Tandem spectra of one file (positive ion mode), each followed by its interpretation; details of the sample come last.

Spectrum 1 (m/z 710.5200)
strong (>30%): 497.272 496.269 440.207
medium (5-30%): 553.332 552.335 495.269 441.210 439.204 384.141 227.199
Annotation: No confident match or formula. Retention time: 22.9 min.

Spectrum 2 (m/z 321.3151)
strong (>30%): 321.315 [C22H41O+ precursor] 303.305 [C22H39+] 111.117 [C8H15+] 109.101 [C8H13+] 97.101 [C7H13+] 95.085 [C7H11+] 83.085 [C6H11+] 81.070 [C6H9+] 69.070 [C5H9+]
medium (5-30%): 135.117 [C10H15+]
Annotation: Ion formula C22H41O+; adduct and structure open. Likely class: Fatty Acyls. (p = 1.00). Retention time: 22.2 min.

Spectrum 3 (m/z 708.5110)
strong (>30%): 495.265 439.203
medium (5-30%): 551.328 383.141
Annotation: Unassigned. Retention time: 22.9 min.

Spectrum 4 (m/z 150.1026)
strong (>30%): 150.102 [C8H12N3+ precursor] 109.076 [C6H9N2+]
medium (5-30%): 122.032
weak (<5%): 68.050 [C4H6N+]
Annotation: Ion formula C8H12N3+; adduct and structure open. (p = 0.99). Retention time: 25.7 min.

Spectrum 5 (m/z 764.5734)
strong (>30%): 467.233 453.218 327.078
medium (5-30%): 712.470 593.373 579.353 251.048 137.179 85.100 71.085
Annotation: Not annotated. Retention time: 22.7 min.

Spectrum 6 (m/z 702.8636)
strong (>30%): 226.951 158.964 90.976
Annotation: Unknown. Retention time: 24.8 min.

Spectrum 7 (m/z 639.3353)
strong (>30%): 639.333 [C31H52NaO12+ precursor] 451.230 [C22H36NaO8+] 437.214 [C21H34NaO8+] 227.128 [C12H19O4+] 225.110 [C10H18NaO4+] 211.094 [C9H16NaO4+]
medium (5-30%): 429.251 203.128 [C10H19O4+] 189.112 [C9H17O4+] 125.096 [C8H13O+]
Annotation: Likely formula C31H52O12 ([M+Na]+, ion C31H52NaO12+). Likely class: Glycerolipids. (p = 0.99). Retention time: 18.4 min.

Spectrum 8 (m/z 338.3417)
strong (>30%): 338.342 [C22H44NO+ precursor] 303.305 [C22H39+] 149.132 [C11H17+] 135.117 [C10H15+] 114.091 [C6H12NO+] 111.117 [C8H15+] 97.101 [C7H13+] 95.085 [C7H11+] 83.085 [C6H11+] 69.070 [C5H9+]
Annotation: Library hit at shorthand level: FA 22:1 amide | C22H43NO | [M+H]+. Retention time: 21.3 min.

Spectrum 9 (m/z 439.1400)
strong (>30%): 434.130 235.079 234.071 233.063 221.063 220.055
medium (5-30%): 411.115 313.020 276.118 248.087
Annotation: Unknown. Retention time: 24.9 min.

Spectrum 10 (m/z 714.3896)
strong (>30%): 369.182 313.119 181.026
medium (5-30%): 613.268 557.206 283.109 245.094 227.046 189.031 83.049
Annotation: No annotation. Retention time: 20.8 min.

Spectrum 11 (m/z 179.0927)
strong (>30%): 137.082 [C6H9N4+]
medium (5-30%): 179.092 [C8H11N4O+ precursor] 95.060 [C5H7N2+]
Annotation: Ion formula C8H11N4O+; adduct and structure open. (p = 1.00). Retention time: 25.1 min.

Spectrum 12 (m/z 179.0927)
strong (>30%): 137.082 [C6H9N4+]
medium (5-30%): 179.092 [C8H11N4O+ precursor] 95.060 [C5H7N2+]
Annotation: Ion formula C8H11N4O+; adduct and structure open. (p = 1.00). Retention time: 25.3 min.

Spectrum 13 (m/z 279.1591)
strong (>30%): 264.114 219.056 149.023 [C8H5O3+]
medium (5-30%): 251.142 222.103 193.049 [C10H9O4+] 135.116 [C10H15+] 109.100 [C8H13+] 95.085 [C7H11+] 81.069 [C6H9+]
Annotation: Ion formula C16H23O4+; adduct and structure open. Likely class: Benzene and substituted derivatives. (p = 0.97). Retention time: 19.3 min.
Candidates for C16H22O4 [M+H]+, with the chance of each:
- Octyl hydrogen phthalate, CCCCCCCCOC(=O)c1ccccc1C(=O)O 0.07
- Diisobutyl phthalate, CC(C)COC(=O)c1ccccc1C(=O)OCC(C)C 0.04
- Dibutyl phthalate, CCCCOC(=O)c1ccccc1C(=O)OCCCC 0.04
- other 0.85

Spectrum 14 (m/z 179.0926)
strong (>30%): 137.082 [C6H9N4+]
medium (5-30%): 179.094 [C8H11N4O+ precursor] 95.060 [C5H7N2+]
Annotation: Ion formula C8H11N4O+; adduct and structure open. (p = 1.00). Retention time: 25.4 min.

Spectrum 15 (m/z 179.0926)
strong (>30%): 137.082 [C6H9N4+]
medium (5-30%): 179.094 [C8H11N4O+ precursor] 95.060 [C5H7N2+]
Annotation: Ion formula C8H11N4O+; adduct and structure open. (p = 1.00). Retention time: 25.4 min.

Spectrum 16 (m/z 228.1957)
strong (>30%): 210.185 [C13H24NO+] 175.148 [C13H19+] 109.101 [C8H13+] 95.085 [C7H11+] 83.085 [C6H11+]
medium (5-30%): 193.159 [C13H21O+] 133.101 [C10H13+] 119.085 [C9H11+] 97.101 [C7H13+] 81.070 [C6H9+]
Annotation: Ion formula C13H26NO2+; adduct and structure open. Likely class: Fatty Acyls. (p = 1.00). Retention time: 21.1 min.

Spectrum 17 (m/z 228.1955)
strong (>30%): 210.185 [C13H24NO+] 175.148 [C13H19+] 109.101 [C8H13+] 95.085 [C7H11+] 81.069 [C6H9+]
medium (5-30%): 193.158 [C13H21O+] 133.101 [C10H13+] 97.101 [C7H13+] 83.085 [C6H11+] 67.054 [C5H7+]
Annotation: Ion formula C13H26NO2+; adduct and structure open. Likely class: Fatty Acyls. (p = 1.00). Retention time: 21.2 min.

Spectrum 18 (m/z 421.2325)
strong (>30%): 421.233 [C18H39NaO7P+ precursor] 321.144 [C12H27NaO6P+] 221.055 [C6H15NaO5P+] 146.982 [C2H5NaO4P+]
medium (5-30%): 322.147 203.044 [C6H13NaO4P+] 141.089 [C6H14NaO2+]
Annotation: Likely formula C18H39O7P ([M+Na]+, ion C18H39NaO7P+). Likely class: Organic phosphoric acids and derivatives. (p = 1.00). Retention time: 18.9 min.
Candidates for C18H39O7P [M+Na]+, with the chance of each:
- Tri(butoxyethyl)phosphate, CCCCOCCOP(=O)(OCCOCCCC)OCCOCCCC 0.17
- other 0.83

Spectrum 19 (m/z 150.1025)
strong (>30%): 150.102 [C8H12N3+ precursor] 109.076 [C6H9N2+]
medium (5-30%): 122.031
weak (<5%): 121.027 68.049
Annotation: Ion formula C8H12N3+; adduct and structure open. (p = 0.99). Retention time: 25.4 min.

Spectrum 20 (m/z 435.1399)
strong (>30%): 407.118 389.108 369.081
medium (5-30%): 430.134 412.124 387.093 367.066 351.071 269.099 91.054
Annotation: Not annotated. Retention time: 25.0 min.

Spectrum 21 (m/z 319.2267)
strong (>30%): 319.227 [C20H31O3+ precursor] 255.211 [C19H27+]
medium (5-30%): 301.216 [C20H29O2+] 273.221 [C19H29O+] 217.159 [C15H21O+] 191.143 [C13H19O+] 165.127 [C11H17O+] 149.096 [C10H13O+] 147.117 [C11H15+] 109.101 [C8H13+]
Annotation: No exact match. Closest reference: 7-hydroxy-1,4a-dimethyl-9-oxo-7-propan-2-yl-2,3,4,4b,5,6,10,10a-octahydrophenanthrene-1-carboxylic acid, CC(C)C1(O)C=C2C(=O)CC3C(C)(C(=O)O)CCCC3(C)C2CC1 ([M+H-H2O]+ 317.2111), shifted by +2.0157 (+H2). That gives C20H31O3+. Most simply two more hydrogens (a reduced form), position undetermined. Treat the relationship as a lead only. Retention time: 18.5 min.

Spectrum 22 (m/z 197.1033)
strong (>30%): 179.106 179.092 [C8H11N4O+] 155.093 [C6H11N4O+] 137.082 [C6H9N4+] 113.082 [C4H9N4+]
medium (5-30%): 197.100 161.096 135.117 133.101 96.055 [C4H6N3+]
Annotation: Likely formula C8H12N4O2 ([M+H]+, ion C8H13N4O2+). (p = 0.98). Retention time: 25.4 min.

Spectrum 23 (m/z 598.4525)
strong (>30%): 157.122 [C9H17O2+] 115.075 [C6H11O2+] 99.080 [C6H11O+] 59.049 [C3H7O+] 57.033 [C3H5O+]
medium (5-30%): 156.923 117.091 [C6H13O2+] 101.096 [C6H13O+] 97.064 [C6H9O+] 81.070 [C6H9+]
Annotation: Likely formula C30H60O10 ([M+NH4]+, ion C30H64NO10+). (p = 0.93). Retention time: 18.6 min.
Candidates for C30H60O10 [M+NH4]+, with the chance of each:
- C=CCOCC(C)OCC(C)OCC(C)OCC(C)OCC(C)OCC(C)OCC(C)OCC(C)OCC(C)O (in silico) 0.18
- C=CCOC(C)COC(C)COC(C)COC(C)COC(C)COC(C)COC(C)COC(C)COC(C)CO (in silico) 0.05
- other 0.77

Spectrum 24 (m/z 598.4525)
strong (>30%): 157.122 [C9H17O2+] 115.075 [C6H11O2+] 99.080 [C6H11O+] 59.049 [C3H7O+] 57.033 [C3H5O+]
medium (5-30%): 156.923 117.091 [C6H13O2+] 97.065 [C6H9O+] 81.070 [C6H9+]
weak (<5%): 122.875
Annotation: Likely formula C30H60O10 ([M+NH4]+, ion C30H64NO10+). Likely class: Organooxygen compounds. (p = 0.94). Retention time: 18.6 min.
Candidates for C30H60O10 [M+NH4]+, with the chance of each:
- C=CCOCC(C)OCC(C)OCC(C)OCC(C)OCC(C)OCC(C)OCC(C)OCC(C)OCC(C)O (in silico) 0.18
- C=CCOC(C)COC(C)COC(C)COC(C)COC(C)COC(C)COC(C)COC(C)COC(C)CO (in silico) 0.05
- other 0.77

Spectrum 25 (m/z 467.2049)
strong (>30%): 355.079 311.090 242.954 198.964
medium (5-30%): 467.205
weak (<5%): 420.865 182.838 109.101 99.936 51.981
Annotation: Not annotated. Retention time: 20.5 min.

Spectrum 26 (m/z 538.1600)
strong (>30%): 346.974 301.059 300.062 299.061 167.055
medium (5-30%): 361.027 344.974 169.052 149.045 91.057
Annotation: No annotation. Retention time: 24.1 min.

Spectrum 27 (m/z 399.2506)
strong (>30%): 199.073 [C6H16O5P+] 143.010 [C2H8O5P+] 101.096 [C6H13O+] 98.984 [H4O4P+] 83.085 [C6H11+] 57.070 [C4H9+]
medium (5-30%): 125.000 [C2H6O4P+] 59.049 [C3H7O+] 55.054 [C4H7+]
weak (<5%): 200.076
Annotation: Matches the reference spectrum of Tri(butoxyethyl)phosphate. Formula C18H39O7P, ion [M+H]+, structure CCCCOCCOP(=O)(OCCOCCCC)OCCOCCCC. Retention time: 18.9 min.

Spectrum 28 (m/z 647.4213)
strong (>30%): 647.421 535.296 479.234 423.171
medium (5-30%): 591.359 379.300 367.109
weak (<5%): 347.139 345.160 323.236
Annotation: Unassigned. Retention time: 23.1 min.

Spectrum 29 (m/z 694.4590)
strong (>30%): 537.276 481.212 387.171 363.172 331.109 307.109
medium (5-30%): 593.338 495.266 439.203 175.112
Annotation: No confident match or formula. Retention time: 23.4 min.

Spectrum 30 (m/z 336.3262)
strong (>30%): 319.299 [C22H39O+] 301.289 [C22H37+] 135.117 [C10H15+] 123.117 [C9H15+] 111.117 [C8H15+] 109.101 [C8H13+] 97.101 [C7H13+] 95.085 [C7H11+] 83.085 [C6H11+] 81.070 [C6H9+]
Annotation: Likely formula C22H41NO ([M+H]+, ion C22H42NO+). (p = 0.94). Retention time: 21.6 min.

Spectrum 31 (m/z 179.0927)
strong (>30%): 137.082 [C6H9N4+]
medium (5-30%): 179.092 [C8H11N4O+ precursor] 95.060 [C5H7N2+]
Annotation: Ion formula C8H11N4O+; adduct and structure open. (p = 1.00). Retention time: 25.6 min.

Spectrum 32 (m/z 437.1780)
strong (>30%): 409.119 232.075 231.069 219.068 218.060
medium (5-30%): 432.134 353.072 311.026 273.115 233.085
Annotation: Unknown. Retention time: 25.0 min.

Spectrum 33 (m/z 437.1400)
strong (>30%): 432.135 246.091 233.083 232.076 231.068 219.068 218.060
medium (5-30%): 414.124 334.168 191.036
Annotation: No annotation. Retention time: 24.9 min.

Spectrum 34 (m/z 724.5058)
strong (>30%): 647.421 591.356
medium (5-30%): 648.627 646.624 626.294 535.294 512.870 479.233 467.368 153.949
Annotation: Unassigned. Retention time: 24.6 min.

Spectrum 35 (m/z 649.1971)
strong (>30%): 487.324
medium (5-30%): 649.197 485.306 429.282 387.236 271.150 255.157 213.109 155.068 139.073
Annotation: Unknown. Retention time: 18.9 min.

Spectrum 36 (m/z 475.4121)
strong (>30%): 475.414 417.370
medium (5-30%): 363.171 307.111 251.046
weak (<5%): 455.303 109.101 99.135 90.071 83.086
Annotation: Unknown. Retention time: 22.0 min.

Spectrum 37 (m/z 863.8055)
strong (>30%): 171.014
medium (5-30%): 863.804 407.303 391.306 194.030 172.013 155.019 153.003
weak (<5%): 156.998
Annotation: No annotation. Retention time: 21.2 min.

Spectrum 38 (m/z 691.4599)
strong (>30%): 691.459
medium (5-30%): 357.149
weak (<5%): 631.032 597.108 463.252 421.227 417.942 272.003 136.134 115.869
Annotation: No confident match or formula. Retention time: 20.2 min.

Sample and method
Source given for the study: environmental samples
Mass spectrometer: Q Exactive
Preparation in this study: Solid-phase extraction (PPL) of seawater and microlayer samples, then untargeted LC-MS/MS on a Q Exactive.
Setting: seaspray mesocosm
Extract: solid-phase extraction (PPL)
Material: sea surface microlayer
Dataset: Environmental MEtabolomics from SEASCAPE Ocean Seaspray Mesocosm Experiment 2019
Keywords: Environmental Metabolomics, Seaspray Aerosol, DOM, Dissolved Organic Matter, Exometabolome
